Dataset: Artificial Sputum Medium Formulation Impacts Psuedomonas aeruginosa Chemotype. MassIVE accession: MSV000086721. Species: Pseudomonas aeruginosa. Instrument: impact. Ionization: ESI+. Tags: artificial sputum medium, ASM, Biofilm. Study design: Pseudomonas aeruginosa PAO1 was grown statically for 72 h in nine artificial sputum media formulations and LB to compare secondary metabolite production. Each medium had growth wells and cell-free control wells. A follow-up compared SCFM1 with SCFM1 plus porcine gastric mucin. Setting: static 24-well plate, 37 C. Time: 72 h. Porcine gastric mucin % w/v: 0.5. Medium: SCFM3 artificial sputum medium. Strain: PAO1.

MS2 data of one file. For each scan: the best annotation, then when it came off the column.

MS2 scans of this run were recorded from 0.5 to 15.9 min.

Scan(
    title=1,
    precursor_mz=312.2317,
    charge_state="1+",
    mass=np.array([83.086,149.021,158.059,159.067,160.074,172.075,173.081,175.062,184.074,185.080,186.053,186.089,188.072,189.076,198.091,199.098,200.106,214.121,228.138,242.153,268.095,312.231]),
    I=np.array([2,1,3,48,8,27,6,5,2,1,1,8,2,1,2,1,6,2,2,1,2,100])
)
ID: C21H30NO+; most likely C21H29NO as [M+H]+. No structure assigned. Class: Quinolines and derivatives. Estimated probability 0.96. It comes off at 7.10 min.
Peaks:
  312.231: C21H30NO+ (precursor)
  200.106: C13H14NO+
  198.091: C13H12NO+
  186.089: C12H12NO+
  172.075: C11H10NO+
  160.074: C10H10NO+
  158.059: C10H8NO+
  83.086: C6H11+
Structure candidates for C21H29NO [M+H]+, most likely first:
  0.08 2-(3'-(2'-hexylcyclopropyl)propyl)-4-hydroxyquinoline, CCCCCCC1CC1CCCc1cc(=O)c2ccccc2[nH]1
  0.07 CCCCCCCCCC=CCc1cc(=O)c2ccccc2[nH]1 (in silico)
  0.85 none of these

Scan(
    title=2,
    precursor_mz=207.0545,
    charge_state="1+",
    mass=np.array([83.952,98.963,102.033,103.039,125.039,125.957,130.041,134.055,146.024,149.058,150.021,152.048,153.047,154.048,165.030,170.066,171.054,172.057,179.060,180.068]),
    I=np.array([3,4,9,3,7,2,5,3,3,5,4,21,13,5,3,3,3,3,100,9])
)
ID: Composition C13H7N2O+; not identified further. Estimated probability 1.00. It comes off at 4.45 min.
Peaks:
  179.060: C12H7N2+
  152.048: C11H6N+
  102.033: C7H4N+
Structure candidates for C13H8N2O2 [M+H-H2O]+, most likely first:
  0.30 phenazine-1-carboxylic acid, O=C(O)c1cccc2nc3ccccc3nc12
  0.70 none of these

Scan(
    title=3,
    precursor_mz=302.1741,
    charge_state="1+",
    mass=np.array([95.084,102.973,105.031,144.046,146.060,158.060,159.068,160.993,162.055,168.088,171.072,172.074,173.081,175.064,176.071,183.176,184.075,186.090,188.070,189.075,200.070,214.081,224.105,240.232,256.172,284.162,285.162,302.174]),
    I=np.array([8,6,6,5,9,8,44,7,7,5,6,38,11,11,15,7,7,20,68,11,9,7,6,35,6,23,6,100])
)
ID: Best ion formula, uncertain: C18H24NO3+. Estimated probability 0.67. It comes off at 4.86 min.
Peaks:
  302.174: C18H24NO3+ (precursor)
  284.162: C18H22NO2+
  224.105: C15H14NO+
  200.070: C12H10NO2+
  188.070: C11H10NO2+
  186.090: C12H12NO+
  184.075: C12H10NO+
  176.071: C10H10NO2+
  172.074: C11H10NO+
  162.055: C9H8NO2+
  158.060: C10H8NO+
  146.060: C9H8NO+
  95.084: C7H11+

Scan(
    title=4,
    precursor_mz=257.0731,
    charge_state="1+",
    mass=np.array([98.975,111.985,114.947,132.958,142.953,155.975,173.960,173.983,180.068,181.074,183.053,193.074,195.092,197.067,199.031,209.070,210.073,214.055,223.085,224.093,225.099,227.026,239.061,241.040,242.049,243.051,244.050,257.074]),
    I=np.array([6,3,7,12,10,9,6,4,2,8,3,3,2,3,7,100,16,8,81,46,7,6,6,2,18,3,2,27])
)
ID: Ion C14H13N2OS+; neutral C14H12N2OS, RDBE 10; structure open. It comes off at 2.71 min.
Peaks:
  257.074: C14H13N2OS+ (precursor)
  239.061: C14H11N2S+
  227.026: C12H7N2OS+
  223.085: C14H11N2O+
  209.070: C13H9N2O+
  199.031: C11H7N2S+
  181.074: C12H9N2+

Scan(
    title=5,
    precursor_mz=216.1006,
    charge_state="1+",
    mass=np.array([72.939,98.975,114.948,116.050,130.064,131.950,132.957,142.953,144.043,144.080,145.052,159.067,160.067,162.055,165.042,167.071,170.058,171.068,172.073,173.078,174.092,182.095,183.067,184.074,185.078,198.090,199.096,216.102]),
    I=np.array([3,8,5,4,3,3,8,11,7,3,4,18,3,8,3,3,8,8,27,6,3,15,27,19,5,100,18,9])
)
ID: C13H14NO2+; most likely C13H13NO2 as [M+H]+. No structure assigned. Estimated probability 0.93. It comes off at 3.68 min.
Peaks:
  216.102: C13H14NO2+ (precursor)
  198.090: C13H12NO+
  184.074: C12H10NO+
  170.058: C11H8NO+
  162.055: C9H8NO2+
  144.043: C9H6NO+

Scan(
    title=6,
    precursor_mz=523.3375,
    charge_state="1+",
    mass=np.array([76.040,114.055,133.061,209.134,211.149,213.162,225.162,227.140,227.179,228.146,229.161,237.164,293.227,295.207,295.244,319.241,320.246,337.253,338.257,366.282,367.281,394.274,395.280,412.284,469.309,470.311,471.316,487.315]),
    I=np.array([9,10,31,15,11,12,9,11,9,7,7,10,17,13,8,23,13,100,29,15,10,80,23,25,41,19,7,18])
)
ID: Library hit: CC(CCC(=O)NCC(=O)NCC(=O)O)C1CCC2C3C(O)CC4CC(O)CCC4(C)C3CC(O)C12C; C28H46N2O7; [M+H]+. It comes off at 4.59 min.
Peaks:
  487.315: C28H43N2O5+
  412.284: C26H38NO3+
  394.274: C26H36NO2+
  366.282: C18H40NO6+
  237.164: C18H21+
  227.179: C17H23+
  225.162: C17H21+
  213.162: C16H21+
  211.149: C16H19+
  133.061: C4H9N2O3+ from *NCC(=O)NCC(=O)O
  114.055: C5H8NO2+

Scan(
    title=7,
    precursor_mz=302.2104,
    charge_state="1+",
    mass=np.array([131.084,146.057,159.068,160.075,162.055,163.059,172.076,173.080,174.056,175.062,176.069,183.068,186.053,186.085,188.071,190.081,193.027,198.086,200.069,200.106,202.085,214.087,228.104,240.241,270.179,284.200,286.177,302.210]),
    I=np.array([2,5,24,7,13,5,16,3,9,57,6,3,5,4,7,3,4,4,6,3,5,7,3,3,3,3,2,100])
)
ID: C19H28NO2+; most likely C19H27NO2 as [M+H]+. No structure assigned. Class: Quinolines and derivatives. Estimated probability 0.97. It comes off at 6.56 min.
Peaks:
  302.210: C19H28NO2+ (precursor)
  286.177: C18H24NO2+
  284.200: C19H26NO+
  202.085: C12H12NO2+
  200.106: C13H14NO+
  188.071: C11H10NO2+
  176.069: C10H10NO2+
  174.056: C10H8NO2+
  172.076: C11H10NO+
  162.055: C9H8NO2+
  160.075: C10H10NO+
  131.084: C10H11+
Structure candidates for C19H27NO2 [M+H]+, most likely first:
  0.08 CCCCCCCCCCc1cc(O)c2ccccc2[n+]1[O-] (in silico)
  0.04 3-decyl-4-hydroxy-1H-quinolin-2-one, CCCCCCCCCCc1c(O)c2ccccc2[nH]c1=O
  0.88 none of these

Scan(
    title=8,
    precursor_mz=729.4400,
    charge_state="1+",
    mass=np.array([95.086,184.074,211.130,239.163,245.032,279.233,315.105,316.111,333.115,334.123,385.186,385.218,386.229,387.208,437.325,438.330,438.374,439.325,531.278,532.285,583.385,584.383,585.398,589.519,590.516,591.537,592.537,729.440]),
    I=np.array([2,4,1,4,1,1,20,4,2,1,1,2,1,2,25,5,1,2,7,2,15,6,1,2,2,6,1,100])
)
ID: C36H66NaO13+; most likely C36H66O13 as [M+Na]+. No structure assigned. Class: Fatty Acyls. Estimated probability 0.96. It comes off at 8.22 min.
Peaks:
  729.440: C36H66NaO13+ (precursor)
  583.385: C32H55O9+
  439.325: C22H47O8+
  385.186: C19H29O8+
  279.233: C18H31O2+
  239.163: C14H23O3+
  95.086: C7H11+
Structure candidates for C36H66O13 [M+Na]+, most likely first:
  0.44 CCCCCCCCCC(CC(=O)O)OC(=O)CC(CCCCCCCCC)OC1OC(C)C(O)C(O)C1OC1OC(C)C(O)C(O)C1O
  0.56 none of these

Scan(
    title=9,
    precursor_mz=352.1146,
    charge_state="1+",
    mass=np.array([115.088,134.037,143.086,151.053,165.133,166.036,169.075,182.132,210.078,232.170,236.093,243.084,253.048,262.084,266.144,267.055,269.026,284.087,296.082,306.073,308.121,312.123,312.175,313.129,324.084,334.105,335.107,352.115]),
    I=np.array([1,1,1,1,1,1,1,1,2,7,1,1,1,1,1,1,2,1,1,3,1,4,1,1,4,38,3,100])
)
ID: Composition C18H19NNaO5+; not identified further. Estimated probability 0.96. It comes off at 4.47 min.
Peaks:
  352.115: C18H19NNaO5+ (precursor)
  334.105: C18H17NNaO4+
  324.084: C16H15NNaO5+
  312.123: C18H18NO4+
  306.073: C16H13NNaO4+

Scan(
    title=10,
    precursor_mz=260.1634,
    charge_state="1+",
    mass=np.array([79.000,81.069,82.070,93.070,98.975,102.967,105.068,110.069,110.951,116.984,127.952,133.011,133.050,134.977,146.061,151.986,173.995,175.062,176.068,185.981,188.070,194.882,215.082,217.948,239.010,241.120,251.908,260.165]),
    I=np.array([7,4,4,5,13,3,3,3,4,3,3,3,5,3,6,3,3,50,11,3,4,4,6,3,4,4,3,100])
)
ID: C16H22NO2+; most likely C16H21NO2 as [M+H]+. No structure assigned. Class: Quinolines and derivatives. Estimated probability 0.93. It comes off at 13.23 min.
Peaks:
  260.165: C16H22NO2+ (precursor)
  188.070: C11H10NO2+
  105.068: C8H9+
  93.070: C7H9+
  81.069: C6H9+
Structure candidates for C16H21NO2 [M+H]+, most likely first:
  0.16 2-heptyl-3-hydroxy-4(1H)-Quinolone, CCCCCCCc1nc2ccccc2c(O)c1O
  0.84 none of these

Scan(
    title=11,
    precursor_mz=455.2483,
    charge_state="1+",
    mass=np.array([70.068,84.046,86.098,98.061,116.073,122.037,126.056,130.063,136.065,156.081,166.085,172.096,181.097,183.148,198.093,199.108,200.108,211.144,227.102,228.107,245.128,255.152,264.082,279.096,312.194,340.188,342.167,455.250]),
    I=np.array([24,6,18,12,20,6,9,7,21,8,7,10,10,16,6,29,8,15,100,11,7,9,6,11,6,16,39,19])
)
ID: C21H35N4O7+; most likely C21H34N4O7 as [M+H]+. No structure assigned. Estimated probability 0.93. It comes off at 2.47 min.
Peaks:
  455.250: C21H35N4O7+ (precursor)
  312.194: C20H26NO2+
  279.096: C13H15N2O5+
  264.082: C8H14N3O7+
  255.152: C9H23N2O6+
  245.128: C14H17N2O2+
  227.102: C10H15N2O4+
  211.144: C11H19N2O2+
  199.108: C9H15N2O3+
  183.148: C10H19N2O+
  181.097: C9H13N2O2+
  172.096: C8H14NO3+
  166.085: C9H12NO2+
  156.081: C11H10N+
  130.063: C9H8N+
Structure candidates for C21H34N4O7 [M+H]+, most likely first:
  0.09 CCC(C)C(N)C(=O)N1CCCC1C(=O)NC(CCC(=O)O)C(=O)N1CCCC1C(=O)O (in silico)
  0.04 CC(C)CC(N)C(=O)N1CCCC1C(=O)NC(CCC(=O)O)C(=O)N1CCCC1C(=O)O (in silico)
  0.87 none of these

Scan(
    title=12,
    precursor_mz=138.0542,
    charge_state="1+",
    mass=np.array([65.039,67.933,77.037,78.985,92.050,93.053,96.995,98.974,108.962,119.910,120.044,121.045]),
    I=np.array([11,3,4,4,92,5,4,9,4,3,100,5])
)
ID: [M+H]+, C7H7NO2, Nc1ccccc1C(=O)O, 2-Aminobenzoic acid [level 2] Alternative with the same formula: 2-Pyridylacetic acid (O=C(O)Cc1ccccn1). Belongs to Benzene and substituted derivatives. It comes off at 2.45 min.
Peaks:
  120.044: C7H6NO+
  92.050: C6H6N+
  65.039: C5H5+

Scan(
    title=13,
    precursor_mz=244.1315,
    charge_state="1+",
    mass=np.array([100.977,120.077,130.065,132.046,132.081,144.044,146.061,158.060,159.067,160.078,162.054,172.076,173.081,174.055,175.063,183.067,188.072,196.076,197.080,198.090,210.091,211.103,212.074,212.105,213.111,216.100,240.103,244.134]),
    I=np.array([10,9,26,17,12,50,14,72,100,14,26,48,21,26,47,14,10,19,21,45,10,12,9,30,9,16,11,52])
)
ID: Composition C15H18NO2+; not identified further. Class: Quinolines and derivatives. Estimated probability 0.99. It comes off at 4.51 min.
Peaks:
  244.134: C15H18NO2+ (precursor)
  216.100: C13H14NO2+
  212.105: C14H14NO+
  210.091: C14H12NO+
  198.090: C13H12NO+
  196.076: C13H10NO+
  174.055: C10H8NO2+
  172.076: C11H10NO+
  162.054: C9H8NO2+
  158.060: C10H8NO+
  144.044: C9H6NO+
  132.081: C9H10N+
  130.065: C9H8N+

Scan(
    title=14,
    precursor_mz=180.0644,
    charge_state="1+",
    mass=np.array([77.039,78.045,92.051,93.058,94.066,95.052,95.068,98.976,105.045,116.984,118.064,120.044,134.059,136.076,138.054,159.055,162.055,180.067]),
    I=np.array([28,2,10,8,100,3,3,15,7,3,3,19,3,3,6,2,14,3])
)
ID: C9H10NO3+; most likely C9H9NO3 as [M+H]+. No structure assigned. Class: Benzene and substituted derivatives. Estimated probability 0.99. It comes off at 2.51 min.
Peaks:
  180.067: C9H10NO3+ (precursor)
  162.055: C9H8NO2+
  138.054: C7H8NO2+
  120.044: C7H6NO+
  94.066: C6H8N+
  77.039: C6H5+
Structure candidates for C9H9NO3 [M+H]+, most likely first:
  0.30 4-Acetamidobenzoic acid, CC(=O)Nc1ccc(C(=O)O)cc1
  0.04 3-acetamidobenzoic acid, CC(=O)Nc1cccc(C(=O)O)c1
  0.66 none of these
